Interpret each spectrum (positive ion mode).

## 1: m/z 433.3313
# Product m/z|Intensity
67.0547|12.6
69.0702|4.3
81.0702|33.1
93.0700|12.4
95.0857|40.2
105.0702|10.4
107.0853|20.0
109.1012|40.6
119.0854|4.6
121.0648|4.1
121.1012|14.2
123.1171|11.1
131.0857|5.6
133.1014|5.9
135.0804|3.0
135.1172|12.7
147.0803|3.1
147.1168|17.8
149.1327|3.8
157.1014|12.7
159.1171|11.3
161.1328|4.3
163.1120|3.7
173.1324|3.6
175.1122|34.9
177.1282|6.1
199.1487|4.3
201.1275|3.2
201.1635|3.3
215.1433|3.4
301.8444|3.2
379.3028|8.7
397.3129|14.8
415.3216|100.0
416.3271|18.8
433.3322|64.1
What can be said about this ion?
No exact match. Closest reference: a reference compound, CCOC(=O)CCC(C)C1CCC2C3CCC4CC(O)CCC4(C)C3CC(O)C12C ([M+H-H2O]+ 403.3207), shifted by +30.0106 (+CH2O). (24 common, 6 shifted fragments) Ion formula C27H45O4+. The formula is firmer than the structure. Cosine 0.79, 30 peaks. Eluted at 299 s.
Assigned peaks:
- 67.0547 C5H7+
- 69.0702 C5H9+
- 81.0702 C6H9+
- 93.0700 C7H9+
- 95.0857 C7H11+
- 105.0702 C8H9+
- 107.0853 C8H11+
- 109.1012 C8H13+
- 119.0854 C9H11+
- 121.0648 C8H9O+
- 121.1012 C9H13+
- 123.1171 C9H15+
- 131.0857 C10H11+
- 133.1014 C10H13+
- 135.0804 C9H11O+
- 135.1172 C10H15+
- 147.0803 C10H11O+
- 147.1168 C11H15+
- 149.1327 C11H17+
- 157.1014 C12H13+
- 159.1171 C12H15+
- 161.1328 C12H17+
- 163.1120 C11H15O+
- 173.1324 C13H17+
- 175.1122 C12H15O+
- 177.1282 C12H17O+
- 201.1635 C15H21+
- 215.1433 C15H19O+
- 415.3216 C27H43O3+ (H2O lost)
- 433.3322 precursor

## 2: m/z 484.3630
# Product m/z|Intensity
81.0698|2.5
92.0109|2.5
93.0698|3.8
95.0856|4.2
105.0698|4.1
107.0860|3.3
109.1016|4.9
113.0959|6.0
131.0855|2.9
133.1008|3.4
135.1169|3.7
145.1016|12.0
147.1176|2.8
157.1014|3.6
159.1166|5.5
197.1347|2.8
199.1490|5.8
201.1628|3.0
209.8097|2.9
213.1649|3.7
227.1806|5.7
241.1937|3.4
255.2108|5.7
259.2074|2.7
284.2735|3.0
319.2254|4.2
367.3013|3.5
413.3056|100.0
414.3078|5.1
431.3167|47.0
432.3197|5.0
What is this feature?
Level 3: related to the [M+NH4]+ ion of trihydroxycholestanoic acid, CC(CCCC(C)C1CCC2C3C(O)CC4CC(O)CCC4(C)C3CC(O)C12C)C(=O)O, with +O (+15.9949 Da). (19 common, 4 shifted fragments) Likely C27H46O6, observed as [M+NH4]+. Reads as an extra oxygen (hydroxylated or oxidized form). The link is tentative. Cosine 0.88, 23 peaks. Eluted at 268 s.
Assigned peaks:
- 81.0698 C6H9+
- 93.0698 C7H9+
- 95.0856 C7H11+
- 105.0698 C8H9+
- 107.0860 C8H11+
- 109.1016 C8H13+
- 113.0959 C7H13O+
- 131.0855 C10H11+
- 133.1008 C10H13+
- 135.1169 C10H15+
- 145.1016 C11H13+
- 147.1176 C11H15+
- 157.1014 C12H13+
- 159.1166 C12H15+
- 199.1490 C15H19+
- 213.1649 C16H21+
- 227.1806 C17H23+
- 255.2108 C19H27+
- 413.3056 C27H41O3+ (H9NO3 lost)
- 431.3167 C27H43O4+ (2 H2O + NH3 lost)

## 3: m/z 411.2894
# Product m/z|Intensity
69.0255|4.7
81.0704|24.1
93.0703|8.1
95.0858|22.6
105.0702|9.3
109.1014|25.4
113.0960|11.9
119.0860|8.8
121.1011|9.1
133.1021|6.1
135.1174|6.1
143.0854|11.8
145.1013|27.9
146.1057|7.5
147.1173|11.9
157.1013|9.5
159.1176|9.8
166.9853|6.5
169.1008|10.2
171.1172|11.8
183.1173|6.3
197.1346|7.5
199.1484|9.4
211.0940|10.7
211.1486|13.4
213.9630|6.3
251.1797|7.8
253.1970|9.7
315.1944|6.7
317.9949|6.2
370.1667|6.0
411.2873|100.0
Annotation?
Not annotated. Eluted at 278 s.

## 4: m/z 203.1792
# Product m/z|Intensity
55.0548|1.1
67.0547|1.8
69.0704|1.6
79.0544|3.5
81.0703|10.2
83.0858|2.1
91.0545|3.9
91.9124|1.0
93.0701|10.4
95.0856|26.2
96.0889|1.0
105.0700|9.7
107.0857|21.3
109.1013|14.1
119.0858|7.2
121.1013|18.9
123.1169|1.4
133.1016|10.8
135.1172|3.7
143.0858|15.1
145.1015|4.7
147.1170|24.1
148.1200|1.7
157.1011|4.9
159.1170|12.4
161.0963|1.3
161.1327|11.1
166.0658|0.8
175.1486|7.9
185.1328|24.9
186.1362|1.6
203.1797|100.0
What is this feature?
Composition C15H23+; not identified further. Estimated probability 1.00. Eluted at 309 s.
Assigned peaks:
- 55.0548 C4H7+ (C11H16 lost)
- 67.0547 C5H7+ (C10H16 lost)
- 69.0704 C5H9+ (C10H14 lost)
- 79.0544 C6H7+ (C9H16 lost)
- 81.0703 C6H9+ (C9H14 lost)
- 83.0858 C6H11+ (C9H12 lost)
- 91.0545 C7H7+ (C8H16 lost)
- 93.0701 C7H9+ (C8H14 lost)
- 95.0856 C7H11+ (C8H12 lost)
- 105.0700 C8H9+ (C7H14 lost)
- 107.0857 C8H11+ (C7H12 lost)
- 109.1013 C8H13+ (C7H10 lost)
- 119.0858 C9H11+ (C6H12 lost)
- 121.1013 C9H13+ (C6H10 lost)
- 123.1169 C9H15+ (C6H8 lost)
- 133.1016 C10H13+ (C5H10 lost)
- 135.1172 C10H15+ (C5H8 lost)
- 145.1015 C11H13+ (C4H10 lost)
- 147.1170 C11H15+ (C4H8 lost)
- 159.1170 C12H15+ (C3H8 lost)
- 161.1327 C12H17+ (C3H6 lost)
- 175.1486 C13H19+ (C2H4 lost)
- 203.1797 precursor

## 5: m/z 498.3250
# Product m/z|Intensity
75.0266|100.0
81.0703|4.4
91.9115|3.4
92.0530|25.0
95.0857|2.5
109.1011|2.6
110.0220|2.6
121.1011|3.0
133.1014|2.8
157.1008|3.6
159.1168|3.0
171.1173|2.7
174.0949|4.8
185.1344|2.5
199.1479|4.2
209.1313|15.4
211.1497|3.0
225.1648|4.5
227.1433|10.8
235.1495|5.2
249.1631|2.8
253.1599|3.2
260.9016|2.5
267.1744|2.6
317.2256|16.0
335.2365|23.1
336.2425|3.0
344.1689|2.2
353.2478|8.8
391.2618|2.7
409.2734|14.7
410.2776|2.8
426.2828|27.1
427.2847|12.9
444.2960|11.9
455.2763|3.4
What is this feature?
C27H48NO5S+; most likely C27H47NO5S as [M+H]+. No structure assigned. Likely class: Steroids and steroid derivatives. Estimated probability 0.95. Eluted at 250 s.
Assigned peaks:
- 75.0266 C3H7S+
- 81.0703 C6H9+
- 92.0530 C3H10NS+
- 174.0949 C8H16NOS+
- 199.1479 C15H19+
- 225.1648 C17H21+
- 227.1433 C16H19O+
- 317.2256 C24H29+ (C3H19NO5S lost)
- 335.2365 C24H31O+ (C3H17NO4S lost)
- 353.2478 C24H33O2+ (C3H15NO3S lost)
- 426.2828 C27H40NOS+ (H8O4 lost)
Candidates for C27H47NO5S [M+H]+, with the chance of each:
- CSCCNC(=O)CCC(C)C1CCC2C3C(O)C(O)C4CC(O)CCC4(C)C3CC(O)C12C (in silico) (14%)
- CSCCNC(=O)CCC(C)C1CCC2C3C(O)CC4(O)CC(O)CCC4(C)C3CC(O)C12C (in silico) (3%)
- not listed (83%)

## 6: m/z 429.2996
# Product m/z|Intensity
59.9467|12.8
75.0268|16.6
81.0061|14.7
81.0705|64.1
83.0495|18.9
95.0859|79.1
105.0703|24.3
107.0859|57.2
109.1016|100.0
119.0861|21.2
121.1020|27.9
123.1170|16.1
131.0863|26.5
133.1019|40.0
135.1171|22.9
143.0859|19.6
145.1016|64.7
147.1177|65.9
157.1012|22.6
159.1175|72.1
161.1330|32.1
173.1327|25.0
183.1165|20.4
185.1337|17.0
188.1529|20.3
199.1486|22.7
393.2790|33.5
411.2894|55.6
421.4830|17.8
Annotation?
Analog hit: terpestacin | CC1=CCC2(C)C(=O)C(O)=C(C(C)CO)C2CC=C(C)C(O)CCC(C)=CCC1 | [M+H-H2O]+ | delta +44.0262 | +C2H4O. 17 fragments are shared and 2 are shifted. Ion formula C27H41O4+. Treat the relationship as a lead only. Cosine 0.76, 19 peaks. Eluted at 292 s.
Assigned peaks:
- 81.0705 C6H9+
- 95.0859 C7H11+
- 105.0703 C8H9+
- 107.0859 C8H11+
- 109.1016 C8H13+
- 119.0861 C9H11+
- 121.1020 C9H13+
- 123.1170 C9H15+
- 133.1019 C10H13+
- 135.1171 C10H15+
- 145.1016 C11H13+
- 147.1177 C11H15+
- 157.1012 C12H13+
- 159.1175 C12H15+
- 161.1330 C12H17+
- 173.1327 C13H17+
- 393.2790 C27H37O2+ (2 H2O lost)
- 411.2894 C27H39O3+ (H2O lost)

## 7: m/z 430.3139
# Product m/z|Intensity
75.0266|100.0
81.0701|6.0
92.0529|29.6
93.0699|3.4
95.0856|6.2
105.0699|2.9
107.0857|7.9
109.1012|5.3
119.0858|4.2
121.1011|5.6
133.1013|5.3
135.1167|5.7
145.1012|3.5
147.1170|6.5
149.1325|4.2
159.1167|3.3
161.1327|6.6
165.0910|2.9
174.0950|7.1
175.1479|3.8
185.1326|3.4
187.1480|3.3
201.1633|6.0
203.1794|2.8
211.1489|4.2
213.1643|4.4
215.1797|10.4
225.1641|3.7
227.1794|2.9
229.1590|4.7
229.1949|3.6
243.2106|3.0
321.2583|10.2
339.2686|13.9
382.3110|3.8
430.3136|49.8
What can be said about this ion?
Ion formula probably C27H44NOS+. Estimated probability 0.81. Eluted at 356 s.
Assigned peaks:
- 75.0266 C3H7S+
- 81.0701 C6H9+
- 92.0529 C3H10NS+
- 95.0856 C7H11+
- 107.0857 C8H11+
- 109.1012 C8H13+
- 119.0858 C9H11+
- 121.1011 C9H13+
- 133.1013 C10H13+
- 135.1167 C10H15+
- 147.1170 C11H15+
- 149.1325 C11H17+
- 161.1327 C12H17+
- 174.0950 C8H16NOS+
- 201.1633 C15H21+
- 211.1489 C16H19+
- 213.1643 C16H21+
- 215.1797 C16H23+
- 229.1590 C16H21O+
- 321.2583 C24H33+ (C3H11NOS lost)
- 339.2686 C24H35O+ (C3H9NS lost)
- 430.3136 precursor

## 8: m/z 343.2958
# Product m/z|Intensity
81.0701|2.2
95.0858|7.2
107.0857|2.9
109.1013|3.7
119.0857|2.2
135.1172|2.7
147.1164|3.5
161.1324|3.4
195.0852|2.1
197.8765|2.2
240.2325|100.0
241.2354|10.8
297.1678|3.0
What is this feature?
Composition C19H39N2O3+; not identified further. Estimated probability 1.00. Eluted at 295 s.
Assigned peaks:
- 95.0858 C7H11+
- 240.2325 C15H30NO+ (C4H9NO2 lost)

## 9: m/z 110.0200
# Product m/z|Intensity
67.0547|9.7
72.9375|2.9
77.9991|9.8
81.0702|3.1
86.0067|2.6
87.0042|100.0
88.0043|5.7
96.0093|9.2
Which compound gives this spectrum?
No annotation. Eluted at 315 s.

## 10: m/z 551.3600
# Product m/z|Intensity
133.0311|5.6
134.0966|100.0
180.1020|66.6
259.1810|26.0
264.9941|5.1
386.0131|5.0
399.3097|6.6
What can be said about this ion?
Unassigned. Eluted at 289 s.

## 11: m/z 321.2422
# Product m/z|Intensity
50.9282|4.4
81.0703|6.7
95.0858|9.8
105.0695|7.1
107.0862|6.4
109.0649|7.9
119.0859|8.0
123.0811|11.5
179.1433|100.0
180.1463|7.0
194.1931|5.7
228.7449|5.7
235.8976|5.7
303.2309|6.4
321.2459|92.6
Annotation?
Unknown. Eluted at 300 s.

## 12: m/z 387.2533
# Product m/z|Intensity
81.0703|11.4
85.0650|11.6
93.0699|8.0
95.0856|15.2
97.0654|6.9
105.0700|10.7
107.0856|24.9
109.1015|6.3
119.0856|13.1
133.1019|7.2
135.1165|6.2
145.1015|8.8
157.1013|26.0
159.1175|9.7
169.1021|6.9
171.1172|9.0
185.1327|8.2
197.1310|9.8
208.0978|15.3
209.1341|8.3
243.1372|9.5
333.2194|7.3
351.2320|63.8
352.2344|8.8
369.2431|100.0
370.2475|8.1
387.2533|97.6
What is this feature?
Level 3: related to the [M+H]+ ion of Digitoxigenin, CC12CCC(O)CC1CCC1C2CCC2(C)C(C3=CC(=O)OC3)CCC12O, with +C (+12.0000 Da). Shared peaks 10, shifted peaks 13. Likely C24H34O4, observed as [M+H]+. The scaffold is a hypothesis. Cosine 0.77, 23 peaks. Eluted at 279 s.
Assigned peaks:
- 81.0703 C6H9+
- 93.0699 C7H9+
- 95.0856 C7H11+
- 105.0700 C8H9+
- 107.0856 C8H11+
- 109.1015 C8H13+
- 119.0856 C9H11+
- 133.1019 C10H13+
- 135.1165 C10H15+
- 145.1015 C11H13+
- 157.1013 C12H13+
- 159.1175 C12H15+
- 169.1021 C13H13+
- 171.1172 C13H15+
- 185.1327 C14H17+
- 351.2320 C24H31O2+ (2 H2O lost)
- 369.2431 C24H33O3+ (H2O lost)
- 387.2533 precursor

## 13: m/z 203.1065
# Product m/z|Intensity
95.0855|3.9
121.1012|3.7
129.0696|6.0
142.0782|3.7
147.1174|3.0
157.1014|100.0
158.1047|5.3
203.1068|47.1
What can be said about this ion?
Composition C13H15O2+; not identified further. Estimated probability 0.99. Eluted at 314 s.
Assigned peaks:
- 129.0696 C10H9+ (C3H6O2 lost)
- 157.1014 C12H13+ (CH2O2 lost)
- 203.1068 precursor

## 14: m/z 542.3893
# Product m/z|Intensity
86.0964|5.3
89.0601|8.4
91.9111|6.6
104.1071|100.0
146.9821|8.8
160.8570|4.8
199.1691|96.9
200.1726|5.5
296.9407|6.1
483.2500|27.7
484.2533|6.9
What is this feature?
Composition C26H56NO10+; not identified further. Likely class: Fatty Acyls. Estimated probability 0.96. Eluted at 360 s.
Assigned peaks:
- 89.0601 C4H9O2+
- 199.1691 C12H23O2+

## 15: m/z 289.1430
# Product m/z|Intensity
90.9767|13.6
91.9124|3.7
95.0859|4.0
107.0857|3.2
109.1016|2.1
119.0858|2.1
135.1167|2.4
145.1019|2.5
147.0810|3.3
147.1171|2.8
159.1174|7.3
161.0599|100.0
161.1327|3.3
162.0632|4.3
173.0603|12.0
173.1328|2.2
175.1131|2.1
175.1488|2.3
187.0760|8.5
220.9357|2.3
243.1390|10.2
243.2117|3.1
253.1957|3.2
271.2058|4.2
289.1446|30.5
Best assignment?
C17H21O4+; most likely C17H20O4 as [M+H]+. No structure assigned. Estimated probability 0.73. Eluted at 263 s.
Assigned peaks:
- 159.1174 C12H15+ (C5H6O4 lost)
- 161.0599 C10H9O2+ (C7H12O2 lost)
- 173.0603 C11H9O2+ (C6H12O2 lost)
- 187.0760 C12H11O2+ (C5H10O2 lost)
- 243.1390 C16H19O2+ (CH2O2 lost)
- 289.1446 precursor
Candidates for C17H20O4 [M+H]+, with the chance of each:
- CC1(C(=O)O)CCCC2(C)c3ccc(O)cc3C(=O)CC12 (37%)
- not listed (63%)

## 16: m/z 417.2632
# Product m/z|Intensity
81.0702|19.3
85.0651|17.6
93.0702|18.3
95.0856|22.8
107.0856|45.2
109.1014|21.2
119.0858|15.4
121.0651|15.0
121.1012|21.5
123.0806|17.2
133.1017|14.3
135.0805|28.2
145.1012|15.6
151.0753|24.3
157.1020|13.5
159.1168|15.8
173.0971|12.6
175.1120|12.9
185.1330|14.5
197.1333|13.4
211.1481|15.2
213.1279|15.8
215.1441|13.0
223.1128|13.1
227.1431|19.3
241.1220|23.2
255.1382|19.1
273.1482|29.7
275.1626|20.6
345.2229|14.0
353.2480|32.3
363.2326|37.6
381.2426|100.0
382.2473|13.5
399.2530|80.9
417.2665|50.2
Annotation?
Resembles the [M+H-H2O]+ spectrum of Gitoxigenin (CC12CCC(O)CC1CCC1C2CCC2(C)C(C3=CC(=O)OC3)C(O)CC12O, m/z 373.2373); the precursor differs by +C2H4O. (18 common, 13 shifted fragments) That gives C25H37O5+. The scaffold is a hypothesis. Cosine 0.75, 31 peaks. Eluted at 251 s.
Assigned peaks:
- 81.0702 C6H9+
- 93.0702 C7H9+
- 95.0856 C7H11+
- 107.0856 C8H11+
- 109.1014 C8H13+
- 119.0858 C9H11+
- 121.0651 C8H9O+
- 121.1012 C9H13+
- 123.0806 C8H11O+
- 133.1017 C10H13+
- 135.0805 C9H11O+
- 145.1012 C11H13+
- 157.1020 C12H13+
- 159.1168 C12H15+
- 173.0971 C12H13O+
- 175.1120 C12H15O+
- 185.1330 C14H17+
- 197.1333 C15H17+
- 211.1481 C16H19+
- 213.1279 C15H17O+
- 215.1441 C15H19O+
- 227.1431 C16H19O+ (C9H18O4 lost)
- 353.2480 C24H33O2+ (CH2O2 + H2O lost)
- 363.2326 C25H31O2+ (3 H2O lost)
- 381.2426 C25H33O3+ (2 H2O lost)
- 399.2530 C25H35O4+ (H2O lost)
- 417.2665 precursor

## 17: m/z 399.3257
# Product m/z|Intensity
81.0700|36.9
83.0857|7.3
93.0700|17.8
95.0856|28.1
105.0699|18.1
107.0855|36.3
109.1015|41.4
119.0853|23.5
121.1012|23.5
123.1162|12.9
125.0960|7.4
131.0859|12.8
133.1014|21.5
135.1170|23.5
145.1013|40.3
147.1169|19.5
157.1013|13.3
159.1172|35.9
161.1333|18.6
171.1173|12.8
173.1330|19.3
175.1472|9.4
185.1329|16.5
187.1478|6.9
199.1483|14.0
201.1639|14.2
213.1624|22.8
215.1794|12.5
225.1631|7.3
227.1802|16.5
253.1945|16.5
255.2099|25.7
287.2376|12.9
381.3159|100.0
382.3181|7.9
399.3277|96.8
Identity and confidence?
Composition C27H43O2+; not identified further. Estimated probability 1.00. Eluted at 260 s.
Assigned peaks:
- 81.0700 C6H9+
- 83.0857 C6H11+
- 93.0700 C7H9+
- 95.0856 C7H11+
- 105.0699 C8H9+
- 107.0855 C8H11+
- 109.1015 C8H13+
- 119.0853 C9H11+
- 121.1012 C9H13+
- 123.1162 C9H15+
- 125.0960 C8H13O+
- 131.0859 C10H11+
- 133.1014 C10H13+
- 135.1170 C10H15+
- 145.1013 C11H13+
- 147.1169 C11H15+
- 157.1013 C12H13+
- 159.1172 C12H15+
- 161.1333 C12H17+
- 171.1173 C13H15+
- 173.1330 C13H17+
- 185.1329 C14H17+
- 187.1478 C14H19+
- 199.1483 C15H19+
- 201.1639 C15H21+ (C12H22O2 lost)
- 215.1794 C16H23+ (C11H20O2 lost)
- 225.1631 C17H21+ (C10H22O2 lost)
- 227.1802 C17H23+ (C10H20O2 lost)
- 253.1945 C19H25+ (C8H18O2 lost)
- 287.2376 C20H31O+ (C7H12O lost)
- 381.3159 C27H41O+ (H2O lost)
- 399.3277 precursor

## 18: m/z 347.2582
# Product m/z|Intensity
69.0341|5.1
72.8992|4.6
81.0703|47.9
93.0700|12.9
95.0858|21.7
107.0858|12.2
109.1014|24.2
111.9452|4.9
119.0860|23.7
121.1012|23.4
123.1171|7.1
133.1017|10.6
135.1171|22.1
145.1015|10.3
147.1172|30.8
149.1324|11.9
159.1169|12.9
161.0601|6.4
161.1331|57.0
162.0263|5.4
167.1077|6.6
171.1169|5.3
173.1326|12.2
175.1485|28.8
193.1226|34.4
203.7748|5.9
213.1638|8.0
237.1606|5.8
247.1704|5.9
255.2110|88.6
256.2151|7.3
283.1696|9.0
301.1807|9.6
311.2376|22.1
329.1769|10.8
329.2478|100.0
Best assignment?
Composition C22H35O3+; not identified further. Estimated probability 1.00. Eluted at 275 s.
Assigned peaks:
- 69.0341 C4H5O+
- 81.0703 C6H9+
- 93.0700 C7H9+
- 95.0858 C7H11+
- 107.0858 C8H11+
- 109.1014 C8H13+
- 119.0860 C9H11+
- 121.1012 C9H13+
- 123.1171 C9H15+
- 133.1017 C10H13+
- 135.1171 C10H15+
- 145.1015 C11H13+
- 147.1172 C11H15+
- 149.1324 C11H17+ (C11H18O3 lost)
- 159.1169 C12H15+ (C10H20O3 lost)
- 161.0601 C10H9O2+ (C12H26O lost)
- 161.1331 C12H17+ (C10H18O3 lost)
- 167.1077 C10H15O2+ (C12H20O lost)
- 171.1169 C13H15+ (C9H20O3 lost)
- 173.1326 C13H17+ (C9H18O3 lost)
- 175.1485 C13H19+ (C9H16O3 lost)
- 193.1226 C12H17O2+ (C10H18O lost)
- 213.1638 C16H21+ (C6H14O3 lost)
- 247.1704 C16H23O2+ (C6H12O lost)
- 255.2110 C19H27+ (C3H8O3 lost)
- 311.2376 C22H31O+ (2 H2O lost)
- 329.2478 C22H33O2+ (H2O lost)
Candidates, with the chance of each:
- CC1C(=O)OC2CC3C4CCC5CC(O)CCC5(C)C4CCC3(C)C21 as [M+H]+ (13%)
- Dinordeoxycholic acid, CC(C(=O)O)C1CCC2C3CCC4CC(O)CCC4(C)C3CC(O)C12C as [M+H-H2O]+ (6%)
- Bis-nor-chenodeoxycholic-acid, CC(C(=O)O)C1CCC2C3C(O)CC4CC(O)CCC4(C)C3CCC12C as [M+H-H2O]+ (4%)
- not listed (77%)

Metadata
Source: Rattus norvegicus
Mass spectrometer: Q Exactive
Preparation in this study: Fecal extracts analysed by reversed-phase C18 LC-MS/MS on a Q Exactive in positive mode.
This injection: material: feces; treatment: control diet; setting: chronic disruption of rhythms
Study: ONR Primary - Rat - fecal
Tags: ONR, Stool, metabolomics, sleep, GNPS
